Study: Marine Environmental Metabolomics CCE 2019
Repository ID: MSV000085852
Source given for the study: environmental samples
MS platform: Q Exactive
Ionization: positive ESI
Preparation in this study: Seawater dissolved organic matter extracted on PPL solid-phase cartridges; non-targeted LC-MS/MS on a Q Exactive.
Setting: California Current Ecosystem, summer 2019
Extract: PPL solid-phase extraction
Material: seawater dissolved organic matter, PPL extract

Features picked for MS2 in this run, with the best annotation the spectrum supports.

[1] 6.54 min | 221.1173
[83.0498,12] [C5H7O+],[85.0290,36] [C4H5O2+],[133.1013,6],[137.0599,4] [C8H9O2+ (loss of C5H8O)],[137.0962,25] [C9H13O+ (loss of C4H4O2)],[161.0603,5] [C10H9O2+ (loss of C3H8O)],[161.0962,100] [C11H13O+ (loss of C2H4O2)],[163.0754,15] [C10H11O2+ (loss of C3H6O)],[165.0547,53] [C9H9O3+ (loss of C4H8)],[178.1227,9],[203.1068,43] [C13H15O2+ (loss of H2O)],[221.1159,18] [C13H17O3+ precursor]
Assignment: The ion is C13H17O3+.

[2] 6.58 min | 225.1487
[121.1015,100] [C9H13+],[149.0963,7] [C10H13O+ (loss of C3H8O2)],[161.1326,12] [C12H17+ (loss of CH2O2 + H2O)],[165.0912,4] [C10H13O2+ (loss of C3H8O)],[179.1433,7] [C12H19O+ (loss of CH2O2)],[207.1382,31] [C13H19O2+ (loss of H2O)],[225.1486,15] [C13H21O3+ precursor]
Assignment: Level 3: related to the [M+H]+ ion of 2-Methyl-3-methoxy-4-phenylbutyric acid, COC(Cc1ccccc1)C(C)C(=O)O, with +CH4 (+16.0313 Da). Likely C13H20O3, observed as [M+H]+. Treat the relationship as a lead only.

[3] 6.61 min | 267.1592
[93.0704,32] [C7H9+],[109.1016,48] [C8H13+],[111.0444,100] [C6H7O2+],[121.1015,25] [C9H13+],[145.1013,32],[165.0548,36] [C9H9O3+],[173.0962,47] [C12H13O+ (loss of C3H10O3)],[181.1224,24] [C11H17O2+ (loss of C4H6O2)],[189.1275,30] [C13H17O+ (loss of C2H6O3)],[191.1067,42] [C12H15O2+ (loss of C3H8O2)],[207.1013,26] [C12H15O3+ (loss of C3H8O)],[207.1377,28] [C13H19O2+ (loss of C2H4O2)],[209.1173,78] [C12H17O3+ (loss of C3H6O)],[249.1484,29] [C15H21O3+ (loss of H2O)]
Assignment: C15H23O4+; most likely C15H22O4 as [M+H]+. No structure assigned.

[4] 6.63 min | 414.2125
[245.1174,46],[273.1126,45],[273.1487,47] [C17H21O3+],[287.1282,46] [C17H19O4+],[301.1436,79] [C18H21O4+],[319.1178,63] [C17H19O6+ (loss of C3H13NO2)],[319.1546,63] [C18H23O5+ (loss of C2H9NO3)],[333.1698,61] [C19H25O5+ (loss of CH7NO3)],[347.1497,67] [C19H23O6+ (loss of CH9NO2)],[361.1646,55],[365.1221,55],[365.1602,59] [C19H25O7+ (loss of CH7NO)],[379.1371,49],[379.1759,100] [C20H27O7+ (loss of H2O + NH3)]
Assignment: C20H32NO8+; most likely C20H28O8 as [M+NH4]+. No structure assigned.

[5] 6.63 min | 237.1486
[93.0704,4] [C7H9+],[109.0652,5] [C7H9O+],[121.0651,5] [C8H9O+],[131.0857,4] [C10H11+],[133.1013,4],[135.0806,6] [C9H11O+],[137.0598,5] [C8H9O2+],[159.1169,25] [C12H15+ (loss of C2H6O3)],[163.0754,9] [C10H11O2+ (loss of C4H10O)],[177.0912,5] [C11H13O2+ (loss of C3H8O)],[177.1274,8] [C12H17O+ (loss of C2H4O2)],[181.0860,14] [C10H13O3+ (loss of C4H8)],[219.1379,10] [C14H19O2+ (loss of H2O)],[237.1485,100] [C14H21O3+ precursor]
Assignment: C14H21O3+; most likely C14H20O3 as [M+H]+. No structure assigned.

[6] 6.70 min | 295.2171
[91.0548,12] [C7H7+],[111.0922,2] [C6H11N2+],[117.0702,12] [C9H9+],[134.0966,3] [C9H12N+],[148.1121,22] [C10H14N+],[175.0754,2],[175.1117,2],[189.0909,2],[202.1466,6] [C13H18N2+•],[203.1058,2],[203.1553,4] [C13H19N2+ (loss of C7H8)],[217.1223,2],[277.1440,2],[295.2174,100] [C20H27N2+ precursor]
Assignment: The ion is C20H27N2+.

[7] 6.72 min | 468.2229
[109.0652,31] [C7H9O+],[111.0444,31] [C6H7O2+],[137.0599,54] [C8H9O2+],[155.0704,100] [C8H11O3+],[327.1598,32] [C20H23O4+],[355.1544,43] [C21H23O5+],[373.1270,33],[373.1658,47] [C21H25O6+ (loss of C2H9NO3)],[387.1840,37],[401.1646,36],[415.1720,40],[419.1247,57],[433.1904,70],[451.2062,37]
Assignment: C23H34NO9+; most likely C23H30O9 as [M+NH4]+. No structure assigned.

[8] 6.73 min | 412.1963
[243.1384,29] [C16H19O2+],[257.1175,35],[271.1336,36] [C17H19O3+],[289.1442,34] [C17H21O4+],[299.1286,38] [C18H19O4+],[317.1390,58] [C18H21O5+ (loss of C2H9NO3)],[331.1547,46] [C19H23O5+ (loss of CH7NO3)],[335.1497,31] [C18H23O6+ (loss of C2H7NO2)],[345.1331,57],[349.1655,48] [C19H25O6+ (loss of CH5NO2)],[359.1494,40] [C20H23O6+ (loss of 2 H2O + NH3)],[363.1447,60] [C19H23O7+ (loss of CH7NO)],[377.1603,100] [C20H25O7+ (loss of H2O + NH3)],[395.1701,71]
Assignment: C20H30NO8+; most likely C20H26O8 as [M+NH4]+. No structure assigned.

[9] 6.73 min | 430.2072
[257.1178,61],[275.1281,62],[285.1127,52] [C17H17O4+],[289.1436,58] [C17H21O4+],[303.1231,91] [C17H19O5+],[317.1388,100] [C18H21O5+],[321.1335,61] [C17H21O6+],[335.1121,58],[335.1494,82] [C18H23O6+ (loss of C2H9NO3)],[363.1442,88] [C19H23O7+ (loss of CH9NO2)],[367.1757,53] [C19H27O7+ (loss of CH5NO2)],[377.1594,52],[381.1549,81] [C19H25O8+ (loss of CH7NO)],[395.1718,98] [C20H27O8+ (loss of H2O + NH3)]
Assignment: C20H32NO9+; most likely C20H28O9 as [M+NH4]+. No structure assigned.

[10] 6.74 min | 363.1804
[157.1011,28] [C12H13+],[173.0959,26] [C12H13O+],[229.1225,28] [C15H17O2+],[243.1013,27],[257.1160,30],[257.1538,27] [C17H21O2+],[285.1491,52] [C18H21O3+ (loss of C2H6O3)],[299.1650,41] [C19H23O3+ (loss of CH2O2 + H2O)],[303.1246,27] [C17H19O5+ (loss of C3H8O)],[303.1602,46] [C18H23O4+ (loss of C2H4O2)],[317.1759,33] [C19H25O4+ (loss of CH2O2)],[327.1585,36],[345.1705,100] [C20H25O5+ (loss of H2O)],[363.1819,62] [C20H27O6+ precursor]
Assignment: The ion is C20H27O6+.

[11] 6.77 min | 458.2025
[209.1177,54] [C12H17O3+],[243.1022,54] [C15H15O3+],[271.0968,55],[285.1130,74],[303.1236,66],[317.1393,54] [C18H21O5+],[331.1181,84] [C18H19O6+],[345.1334,73],[349.1289,62] [C18H21O7+],[363.1442,100] [C19H23O7+ (loss of C2H9NO3)],[377.1226,50],[391.1348,91],[409.1476,87],[423.1586,80]
Assignment: C21H32NO10+; most likely C21H28O10 as [M+NH4]+. No structure assigned.

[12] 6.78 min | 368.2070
[84.0451,15],[151.1121,12] [C10H15O+],[184.0607,47] [C8H10NO4+],[204.1019,16] [C12H14NO2+],[287.1644,15] [C18H23O3+ (loss of CH7NO3)],[305.1385,15] [C17H21O5+ (loss of C2H9NO)],[305.1749,12] [C18H25O4+ (loss of CH5NO2)],[315.1592,12] [C19H23O4+ (loss of 2 H2O + NH3)],[333.1329,15],[333.1700,28] [C19H25O5+ (loss of H2O + NH3)],[336.1810,12] [C18H26NO5+ (loss of CH4O)],[351.1435,18],[351.1807,22] [C19H27O6+ (loss of NH3)],[368.2074,100] [C19H30NO6+ precursor]
Assignment: The ion is C19H30NO6+.

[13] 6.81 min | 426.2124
[271.1337,40],[285.1491,40] [C18H21O3+],[303.1598,30] [C18H23O4+],[313.1441,52] [C19H21O4+],[331.1179,31] [C18H19O6+ (loss of C3H13NO2)],[331.1546,58] [C19H23O5+ (loss of C2H9NO3)],[345.1703,52] [C20H25O5+ (loss of CH7NO3)],[349.1659,30] [C19H25O6+ (loss of C2H7NO2)],[359.1501,55] [C20H23O6+ (loss of CH9NO2)],[363.1813,40] [C20H27O6+ (loss of CH5NO2)],[373.1649,49] [C21H25O6+ (loss of 2 H2O + NH3)],[377.1606,59] [C20H25O7+ (loss of CH7NO)],[391.1763,100] [C21H27O7+ (loss of H2O + NH3)],[409.1921,57]
Assignment: C21H32NO8+; most likely C21H28O8 as [M+NH4]+. No structure assigned.

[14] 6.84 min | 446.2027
[231.1018,67] [C14H15O3+],[259.0971,79],[273.1131,67],[277.1080,59],[291.1235,73],[301.1077,60] [C17H17O5+],[319.1187,100] [C17H19O6+],[333.1341,59] [C18H21O6+],[337.1292,62] [C17H21O7+],[347.1130,56] [C18H19O7+ (loss of C2H13NO3)],[351.1449,97] [C18H23O7+ (loss of C2H9NO3)],[379.1362,95],[397.1499,96] [C19H25O9+ (loss of CH7NO)],[411.1654,61] [C20H27O9+ (loss of H2O + NH3)]
Assignment: C20H32NO10+; most likely C20H28O10 as [M+NH4]+. No structure assigned.

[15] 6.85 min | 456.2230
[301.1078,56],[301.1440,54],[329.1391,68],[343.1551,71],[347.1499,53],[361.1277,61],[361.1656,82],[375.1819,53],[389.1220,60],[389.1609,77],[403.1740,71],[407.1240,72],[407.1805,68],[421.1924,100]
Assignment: Unknown.

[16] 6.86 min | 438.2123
[101.0602,27] [C5H9O2+],[105.0704,23] [C8H9+],[132.1022,26],[272.1643,23],[274.1804,100] [C17H24NO2+],[343.1541,29] [C20H23O5+ (loss of C2H9NO3)],[357.1701,25] [C21H25O5+ (loss of CH7NO3)],[371.1488,24],[375.1808,28] [C21H27O6+ (loss of CH5NO2)],[385.1647,23],[389.1607,24] [C21H25O7+ (loss of CH7NO)],[400.2849,31],[403.1760,52] [C22H27O7+ (loss of H2O + NH3)],[421.1901,39]
Assignment: The ion is C22H32NO8+.

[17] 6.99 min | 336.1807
[199.1120,10] [C14H15O+],[213.1275,14] [C15H17O+],[227.1435,7] [C16H19O+],[239.1432,6] [C17H19O+ (loss of CH7NO4)],[241.1228,28] [C16H17O2+ (loss of C2H9NO3)],[255.1383,40] [C17H19O2+ (loss of CH7NO3)],[257.1541,6] [C17H21O2+ (loss of CH5NO3)],[259.0971,10] [C15H15O4+ (loss of C3H11NO)],[259.1334,19] [C16H19O3+ (loss of C2H7NO2)],[273.1484,12],[283.1333,17] [C18H19O3+ (loss of 2 H2O + NH3)],[301.1437,100] [C18H21O4+ (loss of H2O + NH3)],[319.1541,88] [C18H23O5+ (loss of NH3)],[336.1819,9] [C18H26NO5+ precursor]
Assignment: The ion is C18H26NO5+.

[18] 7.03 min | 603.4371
[96.0812,2] [C6H10N+],[133.1015,2],[140.1070,3] [C8H14NO+],[153.1151,3],[166.1225,2] [C10H16NO+],[246.2219,15] [C17H28N+],[264.2324,24] [C17H30NO+],[508.3786,3] [C30H52O6+•],[526.3892,3],[567.4158,9],[585.4269,33] [C35H57N2O5+ (loss of H2O)],[603.4375,100] [C35H59N2O6+ precursor]
Assignment: The ion is C35H59N2O6+.

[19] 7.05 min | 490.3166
[93.0705,5] [C7H9+],[110.0968,86] [C7H12N+],[416.3162,10] [C26H42NO3+ (loss of C2H2O3)],[472.3064,38] [C28H42NO5+ (loss of H2O)],[490.3170,100] [C28H44NO6+ precursor]
Assignment: The ion is C28H44NO6+.

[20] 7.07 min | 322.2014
[95.0861,20] [C7H11+],[107.0861,20] [C8H11+],[121.0651,23] [C8H9O+],[135.0806,18] [C9H11O+],[163.0758,24] [C10H11O2+],[177.0913,23] [C11H13O2+],[223.0967,35] [C12H15O4+ (loss of C6H13N)],[241.1064,28],[273.1342,25],[287.1646,18] [C18H23O3+ (loss of H2O + NH3)],[304.1920,24] [C18H26NO3+ (loss of H2O)],[305.1384,17],[305.1754,18] [C18H25O4+ (loss of NH3)],[322.2021,100] [C18H28NO4+ precursor]
Assignment: The ion is C18H28NO4+.

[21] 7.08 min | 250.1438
[94.0657,3] [C6H8N+],[97.0653,16] [C6H9O+],[134.0966,7] [C9H12N+],[148.1121,3] [C10H14N+],[162.0914,9] [C10H12NO+ (loss of C4H8O2)],[162.1277,8] [C11H16N+ (loss of C3H4O3)],[172.1120,4] [C12H14N+ (loss of C2H6O3)],[176.1069,3] [C11H14NO+ (loss of C3H6O2)],[190.1227,39] [C12H16NO+ (loss of C2H4O2)],[191.1306,6] [C12H17NO+•],[232.1328,2],[250.1438,100] [C14H20NO3+ precursor]
Assignment: The ion is C14H20NO3+.

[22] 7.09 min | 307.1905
[109.0652,10] [C7H9O+],[123.0807,15] [C8H11O+],[151.0755,100] [C9H11O2+],[187.1117,8] [C13H15O+],[189.1275,27] [C13H17O+],[207.1381,40] [C13H19O2+],[229.1227,8] [C15H17O2+ (loss of C3H10O2)],[231.1380,8] [C15H19O2+ (loss of C3H8O2)],[247.1333,7] [C15H19O3+ (loss of C3H8O)],[249.1487,7] [C15H21O3+ (loss of C3H6O)],[288.1951,8],[288.6973,8],[289.1797,9],[307.1895,26] [C18H27O4+ precursor]
Assignment: The ion is C18H27O4+.

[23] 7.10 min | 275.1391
[91.0549,5] [C7H7+],[93.0705,11] [C7H9+],[108.0813,25] [C7H10N+],[136.0759,82] [C8H10NO+],[140.0706,4] [C7H10NO2+],[152.0708,45] [C8H10NO2+],[173.0963,4] [C12H13O+],[187.1117,4] [C13H15O+ (loss of C2H4N2O2)],[215.1066,6] [C14H15O2+ (loss of CH4N2O)],[229.1208,4],[247.1455,10] [C14H19N2O2+ (loss of CO)],[257.1268,5],[258.1127,9] [C15H16NO3+ (loss of NH3)],[275.1394,100] [C15H19N2O3+ precursor]
Assignment: C15H19N2O3+; most likely C15H18N2O3 as [M+H]+. No structure assigned.

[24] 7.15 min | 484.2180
[100.0763,100],[107.0861,32] [C8H11+],[118.0867,72],[121.1015,32] [C9H13+],[311.1281,28],[329.1390,38],[357.1340,33] [C20H21O6+],[371.1479,26],[375.1448,30] [C20H23O7+],[389.1602,47] [C21H25O7+ (loss of C2H9NO3)],[417.1517,47],[435.1665,47] [C22H27O9+ (loss of CH7NO)],[449.1747,44],[466.3528,49]
Assignment: The ion is C23H34NO10+.

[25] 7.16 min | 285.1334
[105.0703,18] [C8H9+],[119.0859,18] [C9H11+],[147.0806,26] [C10H11O+],[149.0963,17] [C10H13O+],[151.0755,31] [C9H11O2+],[165.0912,22] [C10H13O2+],[175.0755,30] [C11H11O2+],[179.0704,95] [C10H11O3+],[193.0861,55] [C11H13O3+ (loss of C3H8O3)],[207.1016,20] [C12H15O3+ (loss of C2H6O3)],[221.0810,59] [C12H13O4+ (loss of C2H8O2)],[225.1120,100] [C12H17O4+ (loss of C2H4O2)],[239.0906,20],[253.1071,79] [C13H17O5+ (loss of CH4O)]
Assignment: C14H21O6+; most likely C14H20O6 as [M+H]+. No structure assigned.

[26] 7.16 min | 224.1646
[107.0859,4] [C8H11+],[109.1016,12] [C8H13+],[121.1015,5] [C9H13+],[139.1118,7] [C9H15O+ (loss of C4H7NO)],[147.0806,5] [C10H11O+ (loss of C3H11NO)],[147.1169,5] [C11H15+ (loss of C2H7NO2)],[151.0754,11] [C9H11O2+ (loss of C4H11N)],[164.1069,22] [C10H14NO+ (loss of C3H8O)],[165.1275,8] [C11H17O+ (loss of C2H5NO)],[182.1542,4] [C11H20NO+ (loss of C2H2O)],[189.1275,20] [C13H17O+ (loss of H2O + NH3)],[192.1019,15],[207.1381,41] [C13H19O2+ (loss of NH3)],[224.1645,100] [C13H22NO2+ precursor]
Assignment: The ion is C13H22NO2+.

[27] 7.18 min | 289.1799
[85.0655,14] [C5H9O+],[135.0806,14] [C9H11O+],[171.1170,14] [C13H15+],[175.0756,13] [C11H11O2+],[185.1325,13] [C14H17+],[187.1118,16] [C13H15O+],[189.1274,16] [C13H17O+],[205.1225,16] [C13H17O2+ (loss of C5H8O)],[213.1276,27] [C15H17O+ (loss of C3H8O2)],[219.1381,16] [C14H19O2+ (loss of C4H6O)],[229.1569,24],[231.1381,90] [C15H19O2+ (loss of C3H6O)],[271.1693,35] [C18H23O2+ (loss of H2O)],[289.1796,100] [C18H25O3+ precursor]
Assignment: The ion is C18H25O3+.

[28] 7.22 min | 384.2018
[229.1226,49],[243.1383,48] [C16H19O2+],[271.1334,50] [C17H19O3+],[289.1075,53] [C16H17O5+ (loss of C3H13NO2)],[289.1436,72] [C17H21O4+ (loss of C2H9NO3)],[303.1592,52] [C18H23O4+ (loss of CH7NO3)],[307.1544,54] [C17H23O5+ (loss of C2H7NO2)],[317.1388,67] [C18H21O5+ (loss of CH9NO2)],[321.1702,63] [C18H25O5+ (loss of CH5NO2)],[331.1542,49] [C19H23O5+ (loss of 2 H2O + NH3)],[335.1494,83] [C18H23O6+ (loss of CH7NO)],[344.2407,55],[349.1648,100] [C19H25O6+ (loss of H2O + NH3)],[367.1753,87] [C19H27O7+ (loss of NH3)]
Assignment: C19H30NO7+; most likely C19H26O7 as [M+NH4]+. No structure assigned.

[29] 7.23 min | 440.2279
[327.1599,69] [C20H23O4+],[345.1335,70] [C19H21O6+ (loss of C3H13NO2)],[345.1706,63] [C20H25O5+ (loss of C2H9NO3)],[359.1860,58] [C21H27O5+ (loss of CH7NO3)],[373.1271,49],[373.1659,59] [C21H25O6+ (loss of CH9NO2)],[387.1817,52] [C22H27O6+ (loss of 2 H2O + NH3)],[391.1378,59],[391.1767,67] [C21H27O7+ (loss of CH7NO)],[405.1522,61],[405.1923,100] [C22H29O7+ (loss of H2O + NH3)],[408.2295,50],[423.1632,53],[423.2039,51] [C22H31O8+ (loss of NH3)]
Assignment: C22H34NO8+; most likely C22H30O8 as [M+NH4]+. No structure assigned.

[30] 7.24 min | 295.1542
[97.0653,42] [C6H9O+],[131.0859,40] [C10H11+],[153.0912,50] [C9H13O2+],[175.1120,42] [C12H15O+],[177.0912,100] [C11H13O2+],[189.0914,38] [C12H13O2+],[203.1067,78] [C13H15O2+ (loss of C3H8O3)],[205.0862,62] [C12H13O3+ (loss of C4H10O2)],[217.1225,53] [C14H17O2+ (loss of C2H6O3)],[221.1171,71] [C13H17O3+ (loss of C3H6O2)],[235.1330,56] [C14H19O3+ (loss of C2H4O2)],[237.1123,62] [C13H17O4+ (loss of C3H6O)],[277.1444,44] [C16H21O4+ (loss of H2O)],[295.1547,49] [C16H23O5+ precursor]
Assignment: The ion is C16H23O5+.
